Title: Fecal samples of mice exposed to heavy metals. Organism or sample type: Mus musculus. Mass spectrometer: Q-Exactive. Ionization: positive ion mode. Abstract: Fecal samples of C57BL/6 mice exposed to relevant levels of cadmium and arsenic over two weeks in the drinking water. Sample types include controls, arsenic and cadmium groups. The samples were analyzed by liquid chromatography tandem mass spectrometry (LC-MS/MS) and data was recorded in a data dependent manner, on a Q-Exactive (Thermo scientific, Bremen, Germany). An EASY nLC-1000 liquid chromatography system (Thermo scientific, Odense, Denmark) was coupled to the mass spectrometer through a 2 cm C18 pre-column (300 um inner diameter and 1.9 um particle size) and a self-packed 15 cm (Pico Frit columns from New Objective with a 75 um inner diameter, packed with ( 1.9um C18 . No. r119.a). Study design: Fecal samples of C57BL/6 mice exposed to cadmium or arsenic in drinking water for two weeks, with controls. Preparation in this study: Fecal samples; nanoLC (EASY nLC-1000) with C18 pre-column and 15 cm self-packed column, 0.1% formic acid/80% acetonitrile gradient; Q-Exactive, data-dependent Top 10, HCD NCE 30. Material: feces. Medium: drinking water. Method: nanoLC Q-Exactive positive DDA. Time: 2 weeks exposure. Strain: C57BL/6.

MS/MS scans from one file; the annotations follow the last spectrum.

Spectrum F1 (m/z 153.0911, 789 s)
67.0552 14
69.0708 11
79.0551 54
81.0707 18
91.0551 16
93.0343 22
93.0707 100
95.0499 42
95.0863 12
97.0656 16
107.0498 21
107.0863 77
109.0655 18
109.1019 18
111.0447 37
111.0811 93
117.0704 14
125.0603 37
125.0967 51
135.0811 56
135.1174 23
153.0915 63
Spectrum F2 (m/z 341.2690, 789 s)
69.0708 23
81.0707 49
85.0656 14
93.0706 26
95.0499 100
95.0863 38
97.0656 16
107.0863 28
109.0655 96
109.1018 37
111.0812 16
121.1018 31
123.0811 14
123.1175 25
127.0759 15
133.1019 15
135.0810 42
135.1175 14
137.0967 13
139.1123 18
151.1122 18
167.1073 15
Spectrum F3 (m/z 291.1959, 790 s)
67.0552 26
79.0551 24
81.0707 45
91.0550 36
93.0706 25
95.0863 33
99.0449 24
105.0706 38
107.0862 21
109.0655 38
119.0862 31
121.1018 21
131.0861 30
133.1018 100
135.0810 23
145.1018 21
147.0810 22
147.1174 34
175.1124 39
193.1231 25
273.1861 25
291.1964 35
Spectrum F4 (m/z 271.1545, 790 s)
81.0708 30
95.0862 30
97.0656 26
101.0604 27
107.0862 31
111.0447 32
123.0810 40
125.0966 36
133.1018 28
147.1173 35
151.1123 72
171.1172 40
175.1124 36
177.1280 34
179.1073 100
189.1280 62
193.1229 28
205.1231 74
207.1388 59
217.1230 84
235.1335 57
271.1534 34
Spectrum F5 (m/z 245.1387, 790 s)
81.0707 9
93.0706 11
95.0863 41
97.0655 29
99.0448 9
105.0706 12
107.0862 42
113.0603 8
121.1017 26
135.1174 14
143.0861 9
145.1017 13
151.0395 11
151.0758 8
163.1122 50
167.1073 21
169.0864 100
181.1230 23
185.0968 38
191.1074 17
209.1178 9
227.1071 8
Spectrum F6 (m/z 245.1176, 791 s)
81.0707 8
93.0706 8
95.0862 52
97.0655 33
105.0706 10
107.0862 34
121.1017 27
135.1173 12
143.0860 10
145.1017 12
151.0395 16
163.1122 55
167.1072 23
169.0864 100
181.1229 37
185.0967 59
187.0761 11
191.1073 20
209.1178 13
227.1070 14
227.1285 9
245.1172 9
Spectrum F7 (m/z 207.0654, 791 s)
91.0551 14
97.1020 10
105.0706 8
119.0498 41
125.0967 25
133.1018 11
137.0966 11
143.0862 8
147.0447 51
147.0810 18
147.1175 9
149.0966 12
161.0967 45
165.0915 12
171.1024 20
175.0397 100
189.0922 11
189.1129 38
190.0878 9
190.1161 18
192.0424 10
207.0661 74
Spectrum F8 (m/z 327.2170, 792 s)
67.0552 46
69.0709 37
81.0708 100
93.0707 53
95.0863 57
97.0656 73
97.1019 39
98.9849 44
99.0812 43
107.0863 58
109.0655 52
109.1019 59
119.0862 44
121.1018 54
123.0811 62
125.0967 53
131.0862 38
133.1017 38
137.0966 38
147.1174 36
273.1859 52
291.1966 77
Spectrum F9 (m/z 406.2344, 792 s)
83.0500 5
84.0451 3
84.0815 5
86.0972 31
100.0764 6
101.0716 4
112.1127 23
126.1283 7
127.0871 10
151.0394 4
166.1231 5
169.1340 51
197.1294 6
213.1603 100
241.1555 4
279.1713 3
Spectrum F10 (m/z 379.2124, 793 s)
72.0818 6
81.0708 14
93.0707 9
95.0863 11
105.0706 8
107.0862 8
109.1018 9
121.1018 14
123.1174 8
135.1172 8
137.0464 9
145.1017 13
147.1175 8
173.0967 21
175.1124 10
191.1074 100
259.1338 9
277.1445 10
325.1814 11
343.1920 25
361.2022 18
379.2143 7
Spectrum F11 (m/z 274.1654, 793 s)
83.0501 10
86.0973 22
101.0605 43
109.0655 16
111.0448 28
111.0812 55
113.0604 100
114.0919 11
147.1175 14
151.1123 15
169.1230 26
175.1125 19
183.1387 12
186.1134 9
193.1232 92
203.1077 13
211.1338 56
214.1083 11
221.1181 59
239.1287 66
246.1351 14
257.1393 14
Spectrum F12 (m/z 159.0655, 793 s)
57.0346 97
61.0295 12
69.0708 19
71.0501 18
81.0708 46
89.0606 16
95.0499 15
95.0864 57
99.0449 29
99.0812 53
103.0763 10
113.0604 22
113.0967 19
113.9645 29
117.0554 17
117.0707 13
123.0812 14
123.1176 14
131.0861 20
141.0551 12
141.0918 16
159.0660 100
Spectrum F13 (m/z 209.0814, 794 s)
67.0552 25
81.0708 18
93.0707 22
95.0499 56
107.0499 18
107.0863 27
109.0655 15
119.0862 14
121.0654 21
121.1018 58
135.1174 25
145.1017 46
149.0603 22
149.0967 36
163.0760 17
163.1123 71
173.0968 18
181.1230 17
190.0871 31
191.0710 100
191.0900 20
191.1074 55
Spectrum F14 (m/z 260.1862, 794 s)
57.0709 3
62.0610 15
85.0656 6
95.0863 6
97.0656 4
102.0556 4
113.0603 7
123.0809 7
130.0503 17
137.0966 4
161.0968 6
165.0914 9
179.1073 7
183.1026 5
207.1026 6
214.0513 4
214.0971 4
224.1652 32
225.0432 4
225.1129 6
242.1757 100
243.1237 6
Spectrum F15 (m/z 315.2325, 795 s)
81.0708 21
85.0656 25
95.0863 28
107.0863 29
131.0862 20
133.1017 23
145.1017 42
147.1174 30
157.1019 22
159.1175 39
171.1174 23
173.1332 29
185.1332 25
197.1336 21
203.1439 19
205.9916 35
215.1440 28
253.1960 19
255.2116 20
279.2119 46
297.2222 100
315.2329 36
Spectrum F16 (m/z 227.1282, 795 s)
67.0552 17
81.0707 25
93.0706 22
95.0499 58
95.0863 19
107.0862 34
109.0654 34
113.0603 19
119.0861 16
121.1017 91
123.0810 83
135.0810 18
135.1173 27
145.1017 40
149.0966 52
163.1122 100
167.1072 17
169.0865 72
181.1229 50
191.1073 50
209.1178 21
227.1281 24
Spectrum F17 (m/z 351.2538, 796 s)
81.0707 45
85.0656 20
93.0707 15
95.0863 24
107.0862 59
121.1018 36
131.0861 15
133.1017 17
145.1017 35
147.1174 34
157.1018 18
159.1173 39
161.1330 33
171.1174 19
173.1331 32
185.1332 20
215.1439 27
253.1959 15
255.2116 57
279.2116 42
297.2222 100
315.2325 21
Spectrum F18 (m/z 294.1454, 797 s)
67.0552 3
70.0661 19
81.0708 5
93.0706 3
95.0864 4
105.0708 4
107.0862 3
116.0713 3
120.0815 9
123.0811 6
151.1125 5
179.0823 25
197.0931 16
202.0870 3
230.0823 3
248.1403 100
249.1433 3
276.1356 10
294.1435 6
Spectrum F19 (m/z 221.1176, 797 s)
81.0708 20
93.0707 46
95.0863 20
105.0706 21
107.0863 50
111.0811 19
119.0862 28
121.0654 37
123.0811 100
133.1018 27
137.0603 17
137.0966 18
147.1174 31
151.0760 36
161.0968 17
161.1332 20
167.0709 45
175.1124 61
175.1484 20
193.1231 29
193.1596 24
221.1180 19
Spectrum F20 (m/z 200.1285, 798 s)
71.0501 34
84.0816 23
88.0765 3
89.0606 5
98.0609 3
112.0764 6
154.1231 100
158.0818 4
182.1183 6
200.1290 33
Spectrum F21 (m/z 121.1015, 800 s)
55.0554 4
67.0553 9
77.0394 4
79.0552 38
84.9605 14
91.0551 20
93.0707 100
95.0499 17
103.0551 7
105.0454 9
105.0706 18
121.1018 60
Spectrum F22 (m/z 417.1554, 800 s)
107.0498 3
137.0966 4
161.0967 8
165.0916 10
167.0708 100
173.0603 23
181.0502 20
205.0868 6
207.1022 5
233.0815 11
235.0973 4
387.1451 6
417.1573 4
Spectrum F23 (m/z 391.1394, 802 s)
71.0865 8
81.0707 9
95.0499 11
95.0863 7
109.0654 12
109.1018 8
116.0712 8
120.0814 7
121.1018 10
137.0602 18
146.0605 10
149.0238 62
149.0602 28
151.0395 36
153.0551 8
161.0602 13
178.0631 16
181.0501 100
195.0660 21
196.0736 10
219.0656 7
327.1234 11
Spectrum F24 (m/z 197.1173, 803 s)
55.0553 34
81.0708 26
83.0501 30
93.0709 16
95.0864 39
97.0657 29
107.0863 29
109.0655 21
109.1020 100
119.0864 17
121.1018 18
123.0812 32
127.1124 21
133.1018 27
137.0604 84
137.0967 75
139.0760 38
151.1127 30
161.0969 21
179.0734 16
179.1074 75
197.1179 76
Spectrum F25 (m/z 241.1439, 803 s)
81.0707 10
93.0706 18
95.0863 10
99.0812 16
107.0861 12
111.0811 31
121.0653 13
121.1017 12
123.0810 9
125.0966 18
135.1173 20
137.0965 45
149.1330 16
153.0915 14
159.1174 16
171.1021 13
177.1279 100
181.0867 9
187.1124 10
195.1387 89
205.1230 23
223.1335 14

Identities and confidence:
F1 (153.0911): Composition C9H13O2+; not identified further.
F2 (341.2690): Ion C20H37O4+, likely [M+H]+ of C20H36O4; structure open.
F3 (291.1959): Composition C18H27O3+; not identified further. Possibly an in-source product of F8.
F4 (271.1545): Ion C14H23O5+, likely [M+H]+ of C14H22O5; structure open.
F5 (245.1387): Ion C12H21O5+, likely [M+H]+ of C12H20O5; structure open.
F6 (245.1176): Composition C15H17O3+; not identified further.
F7 (207.0654): Composition C11H11O4+; not identified further.
Structure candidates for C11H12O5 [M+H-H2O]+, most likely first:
  Sinapic acid, COc1cc(C=CC(=O)O)cc(OC)c1O (7%)
  Garjasmin, COC(=O)C1=COC2OCC3(O)C=CC1C23 (3%)
  not listed (90%)
F8 (327.2170): Composition C18H31O5+; not identified further.
F9 (406.2344): Ion C21H32N3O5+, likely [M+H]+ of C21H31N3O5; structure open.
F10 (379.2124): Composition C21H31O6+; not identified further.
F11 (274.1654): Composition C13H24NO5+; not identified further.
F12 (159.0655): Composition C7H11O4+; not identified further.
F13 (209.0814): Composition C11H13O4+; not identified further.
F14 (260.1862): Composition C13H26NO4+; not identified further.
F15 (315.2325): Composition C21H31O2+; not identified further. Class: Steroids and steroid derivatives. Possibly an in-source product of F17.
F16 (227.1282): Composition C12H19O4+; not identified further.
F17 (351.2538): Ion C21H35O4+, likely [M+H]+ of C21H34O4; structure open.
F18 (294.1454): Ion C14H20N3O4+, likely [M+H]+ of C14H19N3O4; structure open. Class: Carboxylic acids and derivatives.
Structure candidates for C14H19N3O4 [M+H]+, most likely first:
  CCc1n[nH]c(=O)c(C(=O)N2CCCC2C(=O)O)c1CC (in silico) (11%)
  not listed (89%)
F19 (221.1176): Composition C13H17O3+; not identified further.
F20 (200.1285): Composition C10H18NO3+; not identified further.
F21 (121.1015): Composition C9H13+; not identified further.
Structure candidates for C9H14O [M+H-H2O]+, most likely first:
  2-methylocta-3,5,7-trien-2-ol, C=CC=CC=CC(C)(C)O (6%)
  nona-3,5,7-trien-2-ol, CC=CC=CC=CC(C)O (6%)
  2,6-dimethylhept-5-en-3-yn-2-ol, CC(C)=CC#CC(C)(C)O (4%)
  not listed (84%)
F22 (417.1554): Composition C22H25O8+; not identified further.
F23 (391.1394): Ion C20H23O8+, likely [M+H]+ of C20H22O8; structure open.
F24 (197.1173): Ion C11H17O3+, likely [M+H]+ of C11H16O3; structure open.
Structure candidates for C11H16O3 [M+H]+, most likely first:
  Loliolide, CC1(C)CC(O)CC2(C)OC(=O)C=C12 (14%)
  not listed (86%)
F25 (241.1439): Ion C13H21O4+, likely [M+H]+ of C13H20O4; structure open.
